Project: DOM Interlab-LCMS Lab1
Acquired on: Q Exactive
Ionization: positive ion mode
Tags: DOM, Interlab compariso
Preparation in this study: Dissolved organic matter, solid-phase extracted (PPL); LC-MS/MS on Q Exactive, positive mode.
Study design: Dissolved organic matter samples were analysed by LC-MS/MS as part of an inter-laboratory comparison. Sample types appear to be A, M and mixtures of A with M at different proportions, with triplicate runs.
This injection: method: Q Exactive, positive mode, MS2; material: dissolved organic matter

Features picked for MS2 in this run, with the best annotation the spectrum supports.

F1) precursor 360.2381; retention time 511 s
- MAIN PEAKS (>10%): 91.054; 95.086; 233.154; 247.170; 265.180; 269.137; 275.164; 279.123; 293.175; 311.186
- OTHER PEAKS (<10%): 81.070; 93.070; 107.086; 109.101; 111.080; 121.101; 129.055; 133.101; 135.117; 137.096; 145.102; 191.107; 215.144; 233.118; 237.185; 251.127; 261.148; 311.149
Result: C18H34NO6+; most likely C18H30O6 as [M+NH4]+. No structure assigned.
Fragment ions: 81.070 C6H9+ | 91.054 C7H7+ | 93.070 C7H9+ | 95.086 C7H11+ | 107.086 C8H11+ | 109.101 C8H13+ | 111.080 C7H11O+ | 121.101 C9H13+ | 129.055 C6H9O3+ | 133.101 C10H13+ | 135.117 C10H15+ | 137.096 C9H13O+ | 145.102 C11H13+ | 191.107 C12H15O2+ | 215.144 C15H19O+ | 233.154 C15H21O2+ | 237.185 C15H25O2+ | 247.170 C16H23O2+ | 261.148 C16H21O3+ (C2H13NO3 lost) | 265.180 C16H25O3+ (C2H9NO3 lost) | 275.164 C17H23O3+ (CH11NO3 lost) | 293.175 C17H25O4+ (CH9NO2 lost) | 311.186 C17H27O5+ (CH7NO lost)

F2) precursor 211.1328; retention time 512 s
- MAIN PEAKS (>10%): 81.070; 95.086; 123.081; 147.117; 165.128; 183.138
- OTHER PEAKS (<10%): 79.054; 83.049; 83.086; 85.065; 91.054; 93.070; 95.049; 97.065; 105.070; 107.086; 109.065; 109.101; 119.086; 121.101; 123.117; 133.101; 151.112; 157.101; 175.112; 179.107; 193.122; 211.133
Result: Composition C12H19O3+; not identified further.
Fragment ions: 81.070 C6H9+ | 83.049 C5H7O+ | 91.054 C7H7+ | 95.049 C6H7O+ | 95.086 C7H11+ | 105.070 C8H9+ | 107.086 C8H11+ | 109.065 C7H9O+ | 119.086 C9H11+ (C3H8O3 lost) | 121.101 C9H13+ (C3H6O3 lost) | 123.081 C8H11O+ (C4H8O2 lost) | 123.117 C9H15+ (C3H4O3 lost) | 133.101 C10H13+ (C2H6O3 lost) | 147.117 C11H15+ (CH2O2 + H2O lost) | 151.112 C10H15O+ (C2H4O2 lost) | 165.128 C11H17O+ (CH2O2 lost) | 179.107 C11H15O2+ (CH4O lost) | 183.138 C11H19O2+ (CO lost) | 211.133 precursor

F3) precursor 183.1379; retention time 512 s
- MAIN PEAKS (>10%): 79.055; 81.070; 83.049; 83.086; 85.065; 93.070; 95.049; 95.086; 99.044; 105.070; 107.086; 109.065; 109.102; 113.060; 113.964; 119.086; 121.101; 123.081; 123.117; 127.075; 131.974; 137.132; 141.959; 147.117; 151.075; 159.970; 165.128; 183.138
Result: Composition C11H19O2+; not identified further. Possibly an in-source product of F2.
Fragment ions: 79.055 C6H7+ | 81.070 C6H9+ | 83.049 C5H7O+ | 83.086 C6H11+ | 85.065 C5H9O+ (C6H10O lost) | 93.070 C7H9+ (C4H10O2 lost) | 95.049 C6H7O+ (C5H12O lost) | 95.086 C7H11+ (C4H8O2 lost) | 99.044 C5H7O2+ (C6H12 lost) | 105.070 C8H9+ (C3H10O2 lost) | 107.086 C8H11+ (C3H8O2 lost) | 109.065 C7H9O+ (C4H10O lost) | 109.102 C8H13+ (C3H6O2 lost) | 113.060 C6H9O2+ (C5H10 lost) | 119.086 C9H11+ (C2H8O2 lost) | 121.101 C9H13+ (C2H6O2 lost) | 123.081 C8H11O+ (C3H8O lost) | 123.117 C9H15+ (C2H4O2 lost) | 127.075 C7H11O2+ (C4H8 lost) | 137.132 C10H17+ (CH2O2 lost) | 147.117 C11H15+ (2 H2O lost) | 165.128 C11H17O+ (H2O lost) | 183.138 precursor

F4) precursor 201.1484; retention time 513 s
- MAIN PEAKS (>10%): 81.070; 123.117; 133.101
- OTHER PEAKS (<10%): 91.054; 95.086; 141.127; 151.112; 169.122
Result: C11H21O3+; most likely C11H20O3 as [M+H]+. No structure assigned.
Fragment ions: 81.070 C6H9+ | 123.117 C9H15+ (C2H6O3 lost) | 133.101 C10H13+ (CH8O3 lost) | 151.112 C10H15O+ (CH6O2 lost) | 169.122 C10H17O2+ (CH4O lost)

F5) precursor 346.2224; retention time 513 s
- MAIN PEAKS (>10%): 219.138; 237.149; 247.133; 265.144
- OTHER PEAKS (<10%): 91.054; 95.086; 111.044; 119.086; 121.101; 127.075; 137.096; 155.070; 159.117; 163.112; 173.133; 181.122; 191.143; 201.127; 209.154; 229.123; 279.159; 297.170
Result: Composition C17H32NO6+; not identified further.
Fragment ions: 111.044 C6H7O2+ | 137.096 C9H13O+ | 181.122 C11H17O2+ | 201.127 C14H17O+ | 209.154 C13H21O2+ | 219.138 C14H19O2+ | 229.123 C15H17O2+ | 237.149 C14H21O3+ | 247.133 C15H19O3+ (C2H13NO3 lost) | 265.144 C15H21O4+ (C2H11NO2 lost) | 297.170 C16H25O5+ (CH7NO lost)

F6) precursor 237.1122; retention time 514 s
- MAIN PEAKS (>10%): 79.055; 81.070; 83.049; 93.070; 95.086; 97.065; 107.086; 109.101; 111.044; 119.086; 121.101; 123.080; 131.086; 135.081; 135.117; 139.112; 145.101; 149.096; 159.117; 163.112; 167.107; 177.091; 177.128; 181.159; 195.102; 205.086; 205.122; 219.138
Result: Composition C13H17O4+; not identified further.
Fragment ions: 79.055 C6H7+ | 81.070 C6H9+ | 83.049 C5H7O+ | 93.070 C7H9+ | 95.086 C7H11+ | 97.065 C6H9O+ | 107.086 C8H11+ | 109.101 C8H13+ | 111.044 C6H7O2+ | 119.086 C9H11+ | 121.101 C9H13+ | 123.080 C8H11O+ | 131.086 C10H11+ | 135.081 C9H11O+ | 135.117 C10H15+ | 139.112 C9H15O+ (C4H2O3 lost) | 145.101 C11H13+ (C2H4O4 lost) | 149.096 C10H13O+ (C3H4O3 lost) | 159.117 C12H15+ (CH2O4 lost) | 163.112 C11H15O+ (C2H2O3 lost) | 167.107 C10H15O2+ (C3H2O2 lost) | 177.091 C11H13O2+ (C2H4O2 lost) | 195.102 C11H15O3+ (C2H2O lost) | 205.086 C12H13O3+ (CH4O lost)

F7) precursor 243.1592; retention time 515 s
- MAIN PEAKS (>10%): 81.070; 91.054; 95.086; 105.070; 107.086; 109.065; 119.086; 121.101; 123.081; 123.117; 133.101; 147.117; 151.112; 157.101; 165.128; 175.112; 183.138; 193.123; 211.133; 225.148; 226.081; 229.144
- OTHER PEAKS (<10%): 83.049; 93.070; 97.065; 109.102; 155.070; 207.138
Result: Composition C13H23O4+; not identified further.
Fragment ions: 81.070 C6H9+ | 83.049 C5H7O+ | 91.054 C7H7+ | 93.070 C7H9+ | 95.086 C7H11+ | 97.065 C6H9O+ | 105.070 C8H9+ | 107.086 C8H11+ | 109.065 C7H9O+ | 109.102 C8H13+ | 119.086 C9H11+ | 121.101 C9H13+ | 123.081 C8H11O+ | 123.117 C9H15+ | 133.101 C10H13+ | 147.117 C11H15+ (C2H8O4 lost) | 151.112 C10H15O+ (C3H8O3 lost) | 155.070 C8H11O3+ (C5H12O lost) | 157.101 C12H13+ (CH10O4 lost) | 165.128 C11H17O+ (C2H6O3 lost) | 175.112 C12H15O+ (CH8O3 lost) | 183.138 C11H19O2+ (C2H4O2 lost) | 193.123 C12H17O2+ (CH6O2 lost) | 207.138 C13H19O2+ (2 H2O lost) | 211.133 C12H19O3+ (CH4O lost) | 225.148 C13H21O3+ (H2O lost) | 229.144 C12H21O4+ (CH2 lost)

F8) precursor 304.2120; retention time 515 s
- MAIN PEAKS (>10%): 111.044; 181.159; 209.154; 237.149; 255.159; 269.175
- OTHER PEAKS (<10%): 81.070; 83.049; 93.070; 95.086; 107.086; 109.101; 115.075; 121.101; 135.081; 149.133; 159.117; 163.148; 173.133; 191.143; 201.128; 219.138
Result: C15H30NO5+; most likely C15H26O5 as [M+NH4]+. No structure assigned.
Fragment ions: 81.070 C6H9+ | 95.086 C7H11+ | 111.044 C6H7O2+ | 121.101 C9H13+ | 163.148 C12H19+ | 173.133 C13H17+ | 181.159 C12H21O+ | 201.128 C14H17O+ | 209.154 C13H21O2+ (C2H9NO3 lost) | 219.138 C14H19O2+ (CH11NO3 lost) | 237.149 C14H21O3+ (CH9NO2 lost) | 255.159 C14H23O4+ (CH7NO lost) | 269.175 C15H25O4+ (H2O + NH3 lost)

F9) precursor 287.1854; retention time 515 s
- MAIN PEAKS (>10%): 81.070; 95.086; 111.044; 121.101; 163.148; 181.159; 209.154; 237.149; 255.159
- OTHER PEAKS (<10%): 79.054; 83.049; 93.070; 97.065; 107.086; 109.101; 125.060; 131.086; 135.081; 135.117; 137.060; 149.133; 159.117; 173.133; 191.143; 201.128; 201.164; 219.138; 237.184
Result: C15H27O5+; most likely C15H26O5 as [M+H]+. No structure assigned.
Ranked candidates for C15H26O5 [M+H]+: COC(=O)CCC(=O)CCCCCCCCCC(=O)O (in silico), p=0.06 | 4-oxopentadecanedioic acid, O=C(O)CCCCCCCCCCC(=O)CCC(=O)O, p=0.04 | something else, p=0.90
Fragment ions: 81.070 C6H9+ | 83.049 C5H7O+ | 93.070 C7H9+ | 95.086 C7H11+ | 107.086 C8H11+ | 109.101 C8H13+ | 111.044 C6H7O2+ | 121.101 C9H13+ | 131.086 C10H11+ | 135.081 C9H11O+ | 135.117 C10H15+ | 149.133 C11H17+ | 159.117 C12H15+ | 163.148 C12H19+ | 173.133 C13H17+ | 181.159 C12H21O+ | 191.143 C13H19O+ (C2H8O4 lost) | 201.128 C14H17O+ (CH10O4 lost) | 209.154 C13H21O2+ (C2H6O3 lost) | 219.138 C14H19O2+ (CH8O3 lost) | 237.149 C14H21O3+ (CH6O2 lost) | 255.159 C14H23O4+ (CH4O lost)

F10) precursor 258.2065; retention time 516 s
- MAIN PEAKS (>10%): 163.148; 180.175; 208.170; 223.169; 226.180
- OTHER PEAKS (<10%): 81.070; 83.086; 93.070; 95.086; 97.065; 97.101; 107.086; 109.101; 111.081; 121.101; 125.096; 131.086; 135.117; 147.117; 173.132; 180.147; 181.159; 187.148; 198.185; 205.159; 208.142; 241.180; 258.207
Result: Composition C14H28NO3+; not identified further.
Fragment ions: 81.070 C6H9+ | 83.086 C6H11+ | 95.086 C7H11+ | 97.101 C7H13+ | 107.086 C8H11+ | 121.101 C9H13+ | 163.148 C12H19+ (C2H9NO3 lost) | 173.132 C13H17+ (CH11NO3 lost) | 180.175 C12H22N+ (C2H6O3 lost) | 181.159 C12H21O+ (C2H7NO2 lost) | 198.185 C12H24NO+ (C2H4O2 lost) | 208.170 C13H22NO+ (CH6O2 lost) | 223.169 C14H23O2+ (H2O + NH3 lost) | 226.180 C13H24NO2+ (CH4O lost) | 241.180 C14H25O3+ (NH3 lost) | 258.207 precursor

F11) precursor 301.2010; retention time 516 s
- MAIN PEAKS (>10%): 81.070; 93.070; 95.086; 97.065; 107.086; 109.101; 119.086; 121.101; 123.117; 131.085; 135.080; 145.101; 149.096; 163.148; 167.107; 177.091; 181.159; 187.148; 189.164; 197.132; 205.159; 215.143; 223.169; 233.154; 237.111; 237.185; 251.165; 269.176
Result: C16H29O5+; most likely C16H28O5 as [M+H]+. No structure assigned.
Fragment ions: 81.070 C6H9+ | 93.070 C7H9+ | 95.086 C7H11+ | 97.065 C6H9O+ | 107.086 C8H11+ | 109.101 C8H13+ | 119.086 C9H11+ | 121.101 C9H13+ | 123.117 C9H15+ | 131.085 C10H11+ | 135.080 C9H11O+ | 145.101 C11H13+ | 149.096 C10H13O+ | 163.148 C12H19+ | 167.107 C10H15O2+ | 181.159 C12H21O+ | 187.148 C14H19+ | 189.164 C14H21+ | 197.132 C15H17+ | 205.159 C14H21O+ (C2H8O4 lost) | 215.143 C15H19O+ (CH10O4 lost) | 223.169 C14H23O2+ (C2H6O3 lost) | 233.154 C15H21O2+ (CH8O3 lost) | 237.185 C15H25O2+ (CH2O2 + H2O lost) | 251.165 C15H23O3+ (CH6O2 lost) | 269.176 C15H25O4+ (CH4O lost)

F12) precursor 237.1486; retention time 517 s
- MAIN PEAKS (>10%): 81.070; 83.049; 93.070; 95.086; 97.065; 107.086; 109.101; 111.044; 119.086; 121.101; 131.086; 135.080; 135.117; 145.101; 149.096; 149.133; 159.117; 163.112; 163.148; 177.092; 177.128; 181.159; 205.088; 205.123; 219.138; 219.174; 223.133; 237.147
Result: Composition C14H21O3+; not identified further.
Fragment ions: 81.070 C6H9+ | 83.049 C5H7O+ | 93.070 C7H9+ | 95.086 C7H11+ | 97.065 C6H9O+ | 107.086 C8H11+ | 109.101 C8H13+ | 111.044 C6H7O2+ | 119.086 C9H11+ | 121.101 C9H13+ | 131.086 C10H11+ | 135.080 C9H11O+ | 135.117 C10H15+ | 145.101 C11H13+ (C3H8O3 lost) | 149.096 C10H13O+ (C4H8O2 lost) | 149.133 C11H17+ (C3H4O3 lost) | 159.117 C12H15+ (C2H6O3 lost) | 163.112 C11H15O+ (C3H6O2 lost) | 163.148 C12H19+ (C2H2O3 lost) | 177.092 C11H13O2+ (C3H8O lost) | 177.128 C12H17O+ (C2H4O2 lost) | 181.159 C12H21O+ (C2O2 lost) | 205.123 C13H17O2+ (CH4O lost) | 219.138 C14H19O2+ (H2O lost) | 223.133 C13H19O3+ (CH2 lost) | 237.147 precursor

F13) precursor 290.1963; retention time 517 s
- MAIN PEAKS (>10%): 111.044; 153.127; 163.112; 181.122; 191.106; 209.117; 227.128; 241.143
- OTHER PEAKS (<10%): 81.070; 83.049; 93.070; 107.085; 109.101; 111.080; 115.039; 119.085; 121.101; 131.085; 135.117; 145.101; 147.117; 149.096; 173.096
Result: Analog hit: 4-Oxododecanedioic acid | O=C(O)CCCCCCCC(=O)CCC(=O)O | [M+NH4]+ | delta +28.0313 | +C2H4. Formula C14H24O5, [M+NH4]+. The formula is firmer than the structure.
Fragment ions: 83.049 C5H7O+ | 93.070 C7H9+ | 107.085 C8H11+ | 109.101 C8H13+ | 111.044 C6H7O2+ | 111.080 C7H11O+ | 119.085 C9H11+ | 121.101 C9H13+ | 135.117 C10H15+ | 145.101 C11H13+ | 147.117 C11H15+ | 149.096 C10H13O+ | 153.127 C10H17O+ | 163.112 C11H15O+ | 173.096 C12H13O+ | 181.122 C11H17O2+ | 191.106 C12H15O2+ (C2H13NO3 lost) | 209.117 C12H17O3+ (C2H11NO2 lost) | 227.128 C12H19O4+ (C2H9NO lost)

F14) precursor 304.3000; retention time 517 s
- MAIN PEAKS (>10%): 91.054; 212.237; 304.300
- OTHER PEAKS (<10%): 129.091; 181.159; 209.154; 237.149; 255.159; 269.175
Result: [M]+ of C21H38N: Benzododecinium, CCCCCCCCCCCC[N+](C)(C)Cc1ccccc1, or an isomer much like it.
Ranked candidates for C21H38N [M]+: Benzododecinium, CCCCCCCCCCCC[N+](C)(C)Cc1ccccc1, p=0.95 | something else, p=0.05
Fragment ions: 91.054 C7H7+ | 212.237 C14H30N+ (C7H8 lost) | 304.300 precursor

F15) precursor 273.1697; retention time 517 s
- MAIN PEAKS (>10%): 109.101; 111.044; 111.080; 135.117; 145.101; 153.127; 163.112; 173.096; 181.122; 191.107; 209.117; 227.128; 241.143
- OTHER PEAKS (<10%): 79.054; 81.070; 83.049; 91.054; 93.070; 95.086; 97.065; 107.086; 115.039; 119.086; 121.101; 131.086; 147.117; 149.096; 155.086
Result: C14H25O5+; most likely C14H24O5 as [M+H]+. No structure assigned.
Fragment ions: 81.070 C6H9+ | 83.049 C5H7O+ | 93.070 C7H9+ | 97.065 C6H9O+ | 107.086 C8H11+ | 109.101 C8H13+ | 111.044 C6H7O2+ | 111.080 C7H11O+ | 115.039 C5H7O3+ | 119.086 C9H11+ | 121.101 C9H13+ | 131.086 C10H11+ | 135.117 C10H15+ | 145.101 C11H13+ | 147.117 C11H15+ | 149.096 C10H13O+ | 153.127 C10H17O+ | 163.112 C11H15O+ | 173.096 C12H13O+ | 181.122 C11H17O2+ (C3H8O3 lost) | 191.107 C12H15O2+ (C2H10O3 lost) | 209.117 C12H17O3+ (C2H8O2 lost) | 227.128 C12H19O4+ (C2H6O lost) | 241.143 C13H21O4+ (CH4O lost)

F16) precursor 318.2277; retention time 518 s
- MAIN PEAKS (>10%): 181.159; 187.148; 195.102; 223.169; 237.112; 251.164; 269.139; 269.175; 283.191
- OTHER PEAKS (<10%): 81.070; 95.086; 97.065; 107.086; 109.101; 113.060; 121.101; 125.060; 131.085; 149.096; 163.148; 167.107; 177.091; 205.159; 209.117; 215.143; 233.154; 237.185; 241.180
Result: C16H32NO5+; most likely C16H28O5 as [M+NH4]+. No structure assigned.
Fragment ions: 81.070 C6H9+ | 95.086 C7H11+ | 97.065 C6H9O+ | 107.086 C8H11+ | 109.101 C8H13+ | 113.060 C6H9O2+ | 121.101 C9H13+ | 131.085 C10H11+ | 149.096 C10H13O+ | 167.107 C10H15O2+ | 181.159 C12H21O+ | 187.148 C14H19+ | 205.159 C14H21O+ | 215.143 C15H19O+ | 223.169 C14H23O2+ (C2H9NO3 lost) | 233.154 C15H21O2+ (CH11NO3 lost) | 237.185 C15H25O2+ (CH7NO3 lost) | 241.180 C14H25O3+ (C2H7NO2 lost) | 251.164 C15H23O3+ (CH9NO2 lost) | 269.175 C15H25O4+ (CH7NO lost) | 283.191 C16H27O4+ (H2O + NH3 lost)

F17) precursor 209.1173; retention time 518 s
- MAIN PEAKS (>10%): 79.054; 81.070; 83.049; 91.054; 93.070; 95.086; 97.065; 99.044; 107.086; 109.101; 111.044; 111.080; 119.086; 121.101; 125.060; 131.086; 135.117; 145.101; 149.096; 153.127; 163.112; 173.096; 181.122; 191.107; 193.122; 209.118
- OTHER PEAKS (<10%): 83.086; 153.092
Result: Composition C12H17O3+; not identified further. Possibly an in-source product of F13.
Fragment ions: 79.054 C6H7+ | 81.070 C6H9+ | 83.049 C5H7O+ | 83.086 C6H11+ | 91.054 C7H7+ | 93.070 C7H9+ | 95.086 C7H11+ | 97.065 C6H9O+ | 99.044 C5H7O2+ | 107.086 C8H11+ | 109.101 C8H13+ | 111.044 C6H7O2+ (C6H10O lost) | 111.080 C7H11O+ (C5H6O2 lost) | 119.086 C9H11+ (C3H6O3 lost) | 121.101 C9H13+ (C3H4O3 lost) | 125.060 C7H9O2+ (C5H8O lost) | 131.086 C10H11+ (C2H6O3 lost) | 135.117 C10H15+ (C2H2O3 lost) | 145.101 C11H13+ (CH2O2 + H2O lost) | 149.096 C10H13O+ (C2H4O2 lost) | 153.092 C9H13O2+ (C3H4O lost) | 153.127 C10H17O+ (C2O2 lost) | 163.112 C11H15O+ (CH2O2 lost) | 173.096 C12H13O+ (2 H2O lost) | 181.122 C11H17O2+ (CO lost) | 191.107 C12H15O2+ (H2O lost) | 209.118 precursor

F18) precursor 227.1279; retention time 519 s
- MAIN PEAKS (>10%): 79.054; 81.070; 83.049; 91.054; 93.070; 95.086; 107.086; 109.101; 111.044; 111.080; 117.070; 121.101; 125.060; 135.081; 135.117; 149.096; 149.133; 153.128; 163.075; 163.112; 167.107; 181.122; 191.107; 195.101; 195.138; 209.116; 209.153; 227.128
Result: Composition C12H19O4+; not identified further. May be an in-source fragment. Possibly an in-source product of F13.
Fragment ions: 79.054 C6H7+ | 81.070 C6H9+ | 83.049 C5H7O+ | 91.054 C7H7+ | 93.070 C7H9+ | 95.086 C7H11+ | 107.086 C8H11+ | 109.101 C8H13+ | 111.044 C6H7O2+ | 111.080 C7H11O+ | 117.070 C9H9+ | 121.101 C9H13+ | 125.060 C7H9O2+ | 135.081 C9H11O+ (C3H8O3 lost) | 135.117 C10H15+ (C2H4O4 lost) | 149.096 C10H13O+ (C2H6O3 lost) | 149.133 C11H17+ (CH2O4 lost) | 153.128 C10H17O+ (C2H2O3 lost) | 163.075 C10H11O2+ (C2H8O2 lost) | 163.112 C11H15O+ (CH2O2 + H2O lost) | 167.107 C10H15O2+ (C2H4O2 lost) | 181.122 C11H17O2+ (CH2O2 lost) | 191.107 C12H15O2+ (2 H2O lost) | 195.101 C11H15O3+ (CH4O lost) | 227.128 precursor

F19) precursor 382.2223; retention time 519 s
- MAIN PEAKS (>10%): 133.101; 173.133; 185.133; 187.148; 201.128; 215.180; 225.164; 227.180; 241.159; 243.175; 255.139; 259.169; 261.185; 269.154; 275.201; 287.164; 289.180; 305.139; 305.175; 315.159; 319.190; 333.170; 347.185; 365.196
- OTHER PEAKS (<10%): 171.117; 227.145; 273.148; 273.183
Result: C20H32NO6+; most likely C20H28O6 as [M+NH4]+. No structure assigned.
Fragment ions: 133.101 C10H13+ | 171.117 C13H15+ | 173.133 C13H17+ | 185.133 C14H17+ | 187.148 C14H19+ | 201.128 C14H17O+ | 215.180 C16H23+ | 225.164 C17H21+ | 227.180 C17H23+ | 241.159 C17H21O+ | 243.175 C17H23O+ | 255.139 C17H19O2+ | 259.169 C17H23O2+ | 261.185 C17H25O2+ | 269.154 C18H21O2+ | 273.148 C17H21O3+ | 275.201 C18H27O2+ | 287.164 C18H23O3+ (C2H9NO3 lost) | 289.180 C18H25O3+ (C2H7NO3 lost) | 305.139 C17H21O5+ (C3H11NO lost) | 305.175 C18H25O4+ (C2H7NO2 lost) | 315.159 C19H23O4+ (CH9NO2 lost) | 319.190 C19H27O4+ (CH5NO2 lost) | 333.170 C19H25O5+ (CH7NO lost) | 347.185 C20H27O5+ (H2O + NH3 lost) | 365.196 C20H29O6+ (NH3 lost)

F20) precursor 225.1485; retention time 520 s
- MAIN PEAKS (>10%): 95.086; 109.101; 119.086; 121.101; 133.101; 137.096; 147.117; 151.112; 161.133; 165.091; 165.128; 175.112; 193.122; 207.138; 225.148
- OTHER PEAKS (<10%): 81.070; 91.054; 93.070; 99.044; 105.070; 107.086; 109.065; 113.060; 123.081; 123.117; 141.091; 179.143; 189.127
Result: Composition C13H21O3+; not identified further.
Fragment ions: 81.070 C6H9+ | 91.054 C7H7+ | 93.070 C7H9+ | 95.086 C7H11+ | 99.044 C5H7O2+ | 105.070 C8H9+ | 107.086 C8H11+ | 109.065 C7H9O+ | 109.101 C8H13+ | 113.060 C6H9O2+ | 119.086 C9H11+ | 121.101 C9H13+ | 123.081 C8H11O+ | 123.117 C9H15+ | 133.101 C10H13+ (C3H8O3 lost) | 137.096 C9H13O+ (C4H8O2 lost) | 147.117 C11H15+ (C2H6O3 lost) | 151.112 C10H15O+ (C3H6O2 lost) | 161.133 C12H17+ (CH2O2 + H2O lost) | 165.091 C10H13O2+ (C3H8O lost) | 165.128 C11H17O+ (C2H4O2 lost) | 175.112 C12H15O+ (CH6O2 lost) | 179.143 C12H19O+ (CH2O2 lost) | 189.127 C13H17O+ (2 H2O lost) | 193.122 C12H17O2+ (CH4O lost) | 207.138 C13H19O2+ (H2O lost) | 225.148 precursor

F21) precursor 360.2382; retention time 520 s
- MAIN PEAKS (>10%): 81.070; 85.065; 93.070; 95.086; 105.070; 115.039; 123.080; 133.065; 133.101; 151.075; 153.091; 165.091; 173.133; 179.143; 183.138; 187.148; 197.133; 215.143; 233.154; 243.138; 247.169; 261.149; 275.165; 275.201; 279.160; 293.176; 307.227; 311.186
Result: C18H34NO6+; most likely C18H30O6 as [M+NH4]+. No structure assigned.
Fragment ions: 81.070 C6H9+ | 85.065 C5H9O+ | 93.070 C7H9+ | 95.086 C7H11+ | 105.070 C8H9+ | 115.039 C5H7O3+ | 123.080 C8H11O+ | 133.065 C9H9O+ | 133.101 C10H13+ | 151.075 C9H11O2+ | 153.091 C9H13O2+ | 165.091 C10H13O2+ | 173.133 C13H17+ | 179.143 C12H19O+ | 183.138 C11H19O2+ | 187.148 C14H19+ | 197.133 C15H17+ | 215.143 C15H19O+ | 233.154 C15H21O2+ | 243.138 C16H19O2+ | 247.169 C16H23O2+ | 261.149 C16H21O3+ (C2H13NO3 lost) | 275.165 C17H23O3+ (CH11NO3 lost) | 293.176 C17H25O4+ (CH9NO2 lost) | 311.186 C17H27O5+ (CH7NO lost)

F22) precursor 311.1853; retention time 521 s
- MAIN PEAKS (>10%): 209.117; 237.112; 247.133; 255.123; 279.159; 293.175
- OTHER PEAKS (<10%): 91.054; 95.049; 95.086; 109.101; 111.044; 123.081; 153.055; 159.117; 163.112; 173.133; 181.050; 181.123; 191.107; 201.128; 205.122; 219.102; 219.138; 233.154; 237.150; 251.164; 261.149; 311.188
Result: Tentative composition C17H27O5+.
Fragment ions: 91.054 C7H7+ | 95.086 C7H11+ | 111.044 C6H7O2+ | 123.081 C8H11O+ | 153.055 C8H9O3+ | 181.050 C9H9O4+ | 191.107 C12H15O2+ | 201.128 C14H17O+ | 209.117 C12H17O3+ | 219.138 C14H19O2+ (C3H8O3 lost) | 233.154 C15H21O2+ (C2H6O3 lost) | 237.112 C13H17O4+ (C4H10O lost) | 247.133 C15H19O3+ (C2H8O2 lost) | 251.164 C15H23O3+ (C2H4O2 lost) | 255.123 C13H19O5+ (C4H8 lost) | 261.149 C16H21O3+ (CH6O2 lost) | 279.159 C16H23O4+ (CH4O lost) | 293.175 C17H25O4+ (H2O lost) | 311.188 precursor
